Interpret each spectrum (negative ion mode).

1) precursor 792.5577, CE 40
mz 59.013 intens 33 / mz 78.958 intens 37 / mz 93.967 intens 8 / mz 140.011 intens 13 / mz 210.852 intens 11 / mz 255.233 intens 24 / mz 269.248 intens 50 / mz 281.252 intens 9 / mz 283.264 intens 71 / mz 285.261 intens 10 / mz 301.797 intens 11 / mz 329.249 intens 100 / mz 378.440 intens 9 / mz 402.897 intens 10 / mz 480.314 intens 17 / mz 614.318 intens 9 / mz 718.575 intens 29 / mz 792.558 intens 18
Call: [M-H]- of PE 18:0_22:5, C45H80NO8P (rule-based lipid annotation). tR 6.4 min.
Annotated peaks: 792.558: precursor; 283.264: C18H35O2-; 269.248: C17H33O2-; 255.233: C16H31O2-; 140.011: C2H7NO4P-; 78.958: O3P-; 59.013: C2H3O2-

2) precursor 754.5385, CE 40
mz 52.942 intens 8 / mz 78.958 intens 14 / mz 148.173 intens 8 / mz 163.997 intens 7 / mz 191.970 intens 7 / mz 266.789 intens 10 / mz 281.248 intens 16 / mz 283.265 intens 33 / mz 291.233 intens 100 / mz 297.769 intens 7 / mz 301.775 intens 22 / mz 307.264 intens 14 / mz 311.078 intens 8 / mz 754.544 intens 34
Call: C42H77NO8P-; most likely C42H78NO8P as [M-H]-. No structure assigned. Likely class: Glycerophospholipids. tR 6.3 min.
Annotated peaks: 754.544: precursor; 307.264: C20H35O2-; 291.233: C19H31O2-; 283.265: C18H35O2-; 281.248: C18H33O2-; 191.970: C4H3NO6P-; 78.958: O3P-

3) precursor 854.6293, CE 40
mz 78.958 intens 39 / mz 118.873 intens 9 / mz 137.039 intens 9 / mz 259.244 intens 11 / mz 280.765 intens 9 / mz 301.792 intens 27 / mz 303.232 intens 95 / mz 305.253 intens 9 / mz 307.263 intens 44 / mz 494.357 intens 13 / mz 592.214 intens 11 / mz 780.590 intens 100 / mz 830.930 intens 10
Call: C48H89NO9P-; most likely C46H86NO7P as [M+CH3COO]-. No structure assigned. tR 6.4 min.
Annotated peaks: 780.590: C45H83NO7P- loss of C3H6O2; 307.263: C20H35O2-; 303.232: C20H31O2-

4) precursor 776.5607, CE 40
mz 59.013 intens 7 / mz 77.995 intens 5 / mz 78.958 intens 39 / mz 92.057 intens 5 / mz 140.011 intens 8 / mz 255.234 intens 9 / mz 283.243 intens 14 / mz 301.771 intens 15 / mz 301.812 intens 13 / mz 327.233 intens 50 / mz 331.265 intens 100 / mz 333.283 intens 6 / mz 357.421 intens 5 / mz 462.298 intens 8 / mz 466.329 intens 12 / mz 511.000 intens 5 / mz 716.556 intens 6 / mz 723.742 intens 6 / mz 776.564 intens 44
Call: C45H79NO7P-; most likely C45H80NO7P as [M-H]-. No structure assigned. Likely class: Glycerophospholipids. tR 6.3 min.
Annotated peaks: 776.564: precursor; 466.329: C23H49NO6P-; 462.298: C23H45NO6P-; 331.265: C22H35O2-; 327.233: C22H31O2-; 283.243: C21H31-; 140.011: C2H7NO4P-

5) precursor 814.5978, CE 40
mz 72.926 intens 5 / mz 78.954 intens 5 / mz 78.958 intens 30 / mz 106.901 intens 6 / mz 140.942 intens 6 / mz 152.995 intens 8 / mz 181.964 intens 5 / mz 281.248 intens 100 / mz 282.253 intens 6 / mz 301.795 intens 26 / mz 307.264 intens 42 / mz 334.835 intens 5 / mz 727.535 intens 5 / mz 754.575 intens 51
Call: C45H85NO9P-; most likely C44H84NO7P as [M+HCOO]-. No structure assigned. Likely class: Glycerophospholipids. tR 6.3 min.
Annotated peaks: 754.575: C43H81NO7P- loss of C2H4O2; 307.264: C20H35O2-; 281.248: C18H33O2-; 152.995: C3H6O5P-

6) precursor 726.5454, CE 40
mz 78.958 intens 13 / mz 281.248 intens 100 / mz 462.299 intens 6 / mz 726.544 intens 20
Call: The ion is C41H77NO7P-. tR 6.4 min.
Annotated peaks: 726.544: precursor; 462.299: C23H45NO6P-; 281.248: C18H33O2-

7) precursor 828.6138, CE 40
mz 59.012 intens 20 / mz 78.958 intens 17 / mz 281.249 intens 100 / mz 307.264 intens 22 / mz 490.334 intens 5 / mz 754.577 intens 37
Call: C46H87NO9P-; most likely C44H84NO7P as [M+CH3COO]-. No structure assigned. Likely class: Glycerophospholipids. tR 6.3 min.
Annotated peaks: 754.577: C43H81NO7P- loss of C3H6O2; 307.264: C20H35O2-; 281.249: C18H33O2-

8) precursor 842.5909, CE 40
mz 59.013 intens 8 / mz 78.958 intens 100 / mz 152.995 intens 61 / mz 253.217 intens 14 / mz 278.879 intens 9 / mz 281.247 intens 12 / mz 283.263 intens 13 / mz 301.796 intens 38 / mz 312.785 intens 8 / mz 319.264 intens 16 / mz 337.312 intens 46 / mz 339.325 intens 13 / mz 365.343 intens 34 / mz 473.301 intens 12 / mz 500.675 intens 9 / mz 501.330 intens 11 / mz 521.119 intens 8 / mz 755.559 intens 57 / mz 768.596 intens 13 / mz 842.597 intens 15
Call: Level 3: PS 40:2 | C46H86NO10P | [M-H]-. Only the total of carbons and double bonds is known. tR 6.3 min.
Annotated peaks: 842.597: precursor; 755.559: C43H80O8P- loss of C3H5NO2; 365.343: C24H45O2-; 337.312: C22H41O2-; 319.264: C21H35O2-; 283.263: C18H35O2-; 281.247: C18H33O2-; 253.217: C16H29O2-; 152.995: C3H6O5P-

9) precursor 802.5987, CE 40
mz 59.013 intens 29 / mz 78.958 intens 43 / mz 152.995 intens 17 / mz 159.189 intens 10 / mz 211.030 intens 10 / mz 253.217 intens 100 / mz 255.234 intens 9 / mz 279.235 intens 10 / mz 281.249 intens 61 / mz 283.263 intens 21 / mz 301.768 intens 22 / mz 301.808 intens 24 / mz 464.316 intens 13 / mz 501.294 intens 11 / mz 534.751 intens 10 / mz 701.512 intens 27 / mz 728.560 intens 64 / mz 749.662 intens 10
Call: The ion is C44H85NO9P-. tR 6.3 min.
Annotated peaks: 728.560: C41H79NO7P- loss of C3H6O2; 701.512: C39H74O8P- loss of C5H11NO; 283.263: C18H35O2-; 281.249: C18H33O2-; 253.217: C16H29O2-

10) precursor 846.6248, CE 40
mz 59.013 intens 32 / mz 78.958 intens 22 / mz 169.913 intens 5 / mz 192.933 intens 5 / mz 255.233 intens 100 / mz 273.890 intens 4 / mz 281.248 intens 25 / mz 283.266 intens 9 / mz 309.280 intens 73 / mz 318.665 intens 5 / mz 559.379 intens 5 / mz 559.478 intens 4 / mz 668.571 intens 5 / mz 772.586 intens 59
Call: Level 3: PC 16:0_20:1 | C44H86NO8P | [M+CH3COO]-. Double-bond positions are not determined. tR 6.4 min.
Annotated peaks: 772.586: C43H83NO8P- loss of C3H6O2; 309.280: C20H37O2-; 281.248: C18H33O2-; 255.233: C16H31O2-; 78.958: O3P-

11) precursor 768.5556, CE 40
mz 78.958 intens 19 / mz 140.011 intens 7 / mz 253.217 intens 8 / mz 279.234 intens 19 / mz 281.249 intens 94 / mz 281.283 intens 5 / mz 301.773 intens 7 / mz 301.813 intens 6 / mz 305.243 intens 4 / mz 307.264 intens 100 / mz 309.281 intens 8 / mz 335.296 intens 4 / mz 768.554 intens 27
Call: phosphatidylethanolamine; PE 18:1_20:2; C43H80NO8P; [M-H]-. tR 6.2 min.
Annotated peaks: 768.554: precursor; 335.296: C22H39O2-; 307.264: C20H35O2-; 281.249: C18H33O2-; 253.217: C16H29O2-; 140.011: C2H7NO4P-

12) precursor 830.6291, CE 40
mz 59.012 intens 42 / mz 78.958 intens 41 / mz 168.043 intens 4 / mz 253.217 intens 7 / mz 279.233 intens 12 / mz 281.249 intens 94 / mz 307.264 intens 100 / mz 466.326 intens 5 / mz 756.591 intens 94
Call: C46H89NO9P-; most likely C44H86NO7P as [M+CH3COO]-. No structure assigned. Likely class: Glycerophospholipids. tR 6.4 min.
Annotated peaks: 756.591: C43H83NO7P- loss of C3H6O2; 307.264: C20H35O2-; 281.249: C18H33O2-; 279.233: C18H31O2-; 253.217: C16H29O2-; 168.043: C4H11NO4P-

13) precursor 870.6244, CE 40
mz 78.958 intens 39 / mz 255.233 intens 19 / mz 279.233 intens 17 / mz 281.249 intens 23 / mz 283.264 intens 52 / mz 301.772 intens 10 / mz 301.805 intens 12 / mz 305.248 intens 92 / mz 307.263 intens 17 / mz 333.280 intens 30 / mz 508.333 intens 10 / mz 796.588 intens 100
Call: PC 38:3, C46H86NO8P, [M+CH3COO]-; phosphatidylcholine by its class-specific fragments. Sum composition; the individual chains are not resolved. tR 6.3 min.
Annotated peaks: 796.588: C45H83NO8P- loss of C3H6O2; 333.280: C22H37O2-; 307.263: C20H35O2-; 305.248: C20H33O2-; 283.264: C18H35O2-; 279.233: C18H31O2-; 255.233: C16H31O2-

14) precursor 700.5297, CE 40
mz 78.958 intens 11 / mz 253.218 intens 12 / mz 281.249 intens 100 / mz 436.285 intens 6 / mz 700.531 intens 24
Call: The ion is C39H75NO7P-. Likely class: Glycerophospholipids. tR 6.4 min.
Annotated peaks: 700.531: precursor; 281.249: C18H33O2-; 253.218: C16H29O2-

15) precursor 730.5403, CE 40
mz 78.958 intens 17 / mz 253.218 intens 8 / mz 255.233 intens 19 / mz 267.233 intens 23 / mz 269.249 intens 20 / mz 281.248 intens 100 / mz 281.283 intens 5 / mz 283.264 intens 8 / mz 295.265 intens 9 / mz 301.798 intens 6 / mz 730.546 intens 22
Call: C40H77NO8P-; most likely C40H78NO8P as [M-H]-. No structure assigned. Likely class: Glycerophospholipids. tR 6.3 min.
Annotated peaks: 730.546: precursor; 283.264: C18H35O2-; 281.248: C18H33O2-; 269.249: C17H33O2-; 267.233: C17H31O2-; 255.233: C16H31O2-

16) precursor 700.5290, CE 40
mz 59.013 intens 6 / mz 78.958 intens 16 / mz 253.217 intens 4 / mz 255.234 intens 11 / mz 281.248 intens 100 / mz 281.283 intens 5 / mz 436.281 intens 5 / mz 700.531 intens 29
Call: C39H75NO7P-; most likely C39H76NO7P as [M-H]-. No structure assigned. Likely class: Glycerophospholipids. tR 6.3 min.
Annotated peaks: 700.531: precursor; 281.248: C18H33O2-; 253.217: C16H29O2-

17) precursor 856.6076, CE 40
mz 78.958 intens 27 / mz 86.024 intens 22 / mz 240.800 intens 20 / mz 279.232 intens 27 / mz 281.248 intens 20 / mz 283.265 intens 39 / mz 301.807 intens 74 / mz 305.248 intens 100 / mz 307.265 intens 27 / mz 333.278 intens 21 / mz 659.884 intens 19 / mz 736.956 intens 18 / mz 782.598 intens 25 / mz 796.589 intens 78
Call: PC 38:3, C46H86NO8P, [M+HCOO]-; phosphatidylcholine by its class-specific fragments. Sum composition; the individual chains are not resolved. tR 6.3 min.
Annotated peaks: 333.278: C22H37O2-; 307.265: C20H35O2-; 305.248: C20H33O2-; 281.248: C18H33O2-; 279.232: C18H31O2-; 86.024: C3H4NO2-; 78.958: O3P-

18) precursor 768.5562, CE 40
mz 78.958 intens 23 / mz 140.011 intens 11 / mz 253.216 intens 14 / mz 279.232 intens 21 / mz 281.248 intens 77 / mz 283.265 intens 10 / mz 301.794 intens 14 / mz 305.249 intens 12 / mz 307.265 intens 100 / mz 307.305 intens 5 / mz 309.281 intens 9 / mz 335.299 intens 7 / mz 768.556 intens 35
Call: [M-H]- of PE 18:1_20:2, C43H80NO8P (rule-based lipid annotation). Chain lengths come from the fragments; sn-positions and double-bond positions are open. tR 6.3 min.
Annotated peaks: 768.556: precursor; 307.265: C20H35O2-; 305.249: C20H33O2-; 283.265: C18H35O2-; 281.248: C18H33O2-; 279.232: C18H31O2-; 253.216: C16H29O2-; 140.011: C2H7NO4P-

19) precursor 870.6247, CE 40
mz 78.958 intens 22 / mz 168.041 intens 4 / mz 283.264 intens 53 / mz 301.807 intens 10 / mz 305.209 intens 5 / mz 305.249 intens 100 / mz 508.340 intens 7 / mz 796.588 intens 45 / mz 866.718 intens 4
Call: Fragments are those of a phosphatidylcholine. Mass fits PC 18:0_20:3, C46H86NO8P, as [M+CH3COO]-. tR 6.4 min.
Annotated peaks: 508.340: C25H51NO7P-; 305.249: C20H33O2-; 283.264: C18H35O2-

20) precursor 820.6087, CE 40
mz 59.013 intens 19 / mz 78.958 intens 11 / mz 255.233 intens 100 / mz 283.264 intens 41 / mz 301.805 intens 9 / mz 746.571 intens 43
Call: PC 16:0_18:0, C42H84NO8P, [M+CH3COO]-; phosphatidylcholine by its class-specific fragments. tR 6.4 min.
Annotated peaks: 746.571: C41H81NO8P- loss of C3H6O2; 283.264: C18H35O2-; 255.233: C16H31O2-

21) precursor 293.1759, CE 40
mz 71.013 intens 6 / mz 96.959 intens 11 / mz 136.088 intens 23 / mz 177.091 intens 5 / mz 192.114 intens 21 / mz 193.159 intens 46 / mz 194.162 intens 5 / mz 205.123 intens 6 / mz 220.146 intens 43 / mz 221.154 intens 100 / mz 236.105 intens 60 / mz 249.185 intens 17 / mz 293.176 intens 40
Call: Formula only (level 4): ion C17H25O4-; adduct uncertain. tR 6.3 min.
Annotated peaks: 293.176: precursor; 249.185: C16H25O2- loss of CO2; 236.105: C13H16O4-•; 221.154: C14H21O2- loss of C3H4O2; 220.146: C14H20O2-•; 205.123: C13H17O2- loss of C4H8O2; 193.159: C13H21O- loss of C4H4O3; 177.091: C11H13O2- loss of C6H12O2; 136.088: C9H12O-•

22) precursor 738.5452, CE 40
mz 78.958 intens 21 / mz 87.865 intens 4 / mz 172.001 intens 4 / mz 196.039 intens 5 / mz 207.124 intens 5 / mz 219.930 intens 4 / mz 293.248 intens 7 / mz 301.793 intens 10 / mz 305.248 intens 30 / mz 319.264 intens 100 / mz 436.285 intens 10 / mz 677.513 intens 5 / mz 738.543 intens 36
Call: C42H77NO7P-; most likely C42H78NO7P as [M-H]-. No structure assigned. Likely class: Glycerophospholipids. tR 6.4 min.
Annotated peaks: 738.543: precursor; 319.264: C21H35O2-; 305.248: C20H33O2-; 293.248: C19H33O2-; 172.001: C2H7NO6P-

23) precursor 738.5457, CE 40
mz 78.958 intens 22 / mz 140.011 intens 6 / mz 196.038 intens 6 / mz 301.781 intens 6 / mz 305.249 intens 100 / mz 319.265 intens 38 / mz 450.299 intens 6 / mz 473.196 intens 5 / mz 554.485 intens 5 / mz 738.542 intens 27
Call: C42H77NO7P-; most likely C42H78NO7P as [M-H]-. No structure assigned. Likely class: Glycerophospholipids. tR 6.4 min.
Annotated peaks: 738.542: precursor; 450.299: C22H45NO6P-; 319.265: C21H35O2-; 305.249: C20H33O2-; 196.038: C5H11NO5P-; 140.011: C2H7NO4P-

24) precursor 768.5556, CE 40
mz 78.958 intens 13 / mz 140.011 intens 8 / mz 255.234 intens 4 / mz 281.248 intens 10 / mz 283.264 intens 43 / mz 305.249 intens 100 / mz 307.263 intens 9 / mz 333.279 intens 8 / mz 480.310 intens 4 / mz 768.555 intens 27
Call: Head-group and chain ions give phosphatidylethanolamine: PE 18:0_20:3, C43H80NO8P, [M-H]-. Chain lengths come from the fragments; sn-positions and double-bond positions are open. tR 6.4 min.
Annotated peaks: 768.555: precursor; 480.310: C23H47NO7P-; 333.279: C22H37O2-; 307.263: C20H35O2-; 305.249: C20H33O2-; 283.264: C18H35O2-; 281.248: C18H33O2-; 140.011: C2H7NO4P-

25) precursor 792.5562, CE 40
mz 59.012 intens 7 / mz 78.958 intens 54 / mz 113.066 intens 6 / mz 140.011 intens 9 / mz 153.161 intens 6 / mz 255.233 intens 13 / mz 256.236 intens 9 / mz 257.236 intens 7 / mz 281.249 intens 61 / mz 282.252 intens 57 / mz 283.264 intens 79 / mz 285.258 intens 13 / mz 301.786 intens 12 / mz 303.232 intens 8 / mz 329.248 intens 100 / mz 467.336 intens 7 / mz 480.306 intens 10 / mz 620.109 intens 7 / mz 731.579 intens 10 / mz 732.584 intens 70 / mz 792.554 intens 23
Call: C45H79NO8P-; most likely C45H80NO8P as [M-H]-. No structure assigned. Likely class: Glycerophospholipids. tR 6.3 min.
Annotated peaks: 792.554: precursor; 329.248: C22H33O2-; 303.232: C20H31O2-; 285.258: C21H33-; 283.264: C18H35O2-; 281.249: C18H33O2-; 255.233: C16H31O2-; 140.011: C2H7NO4P-

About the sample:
Source: Homo sapiens; Rickettsia parkeri
Instrument: Thermo Q Exactive HF hybrid Orbitrap
Preparation in this study: Cells washed in PBS, scraped, extracted in ice-cold methanol with internal lipid standards; HILIC metabolomics and lipidomics on Q Exactive HF, positive and negative mode separately, full MS-ddMS2.
Time: 4 days
Strain: A549
Material: A549 cells
Treatment: Rickettsia parkeri infection
Study: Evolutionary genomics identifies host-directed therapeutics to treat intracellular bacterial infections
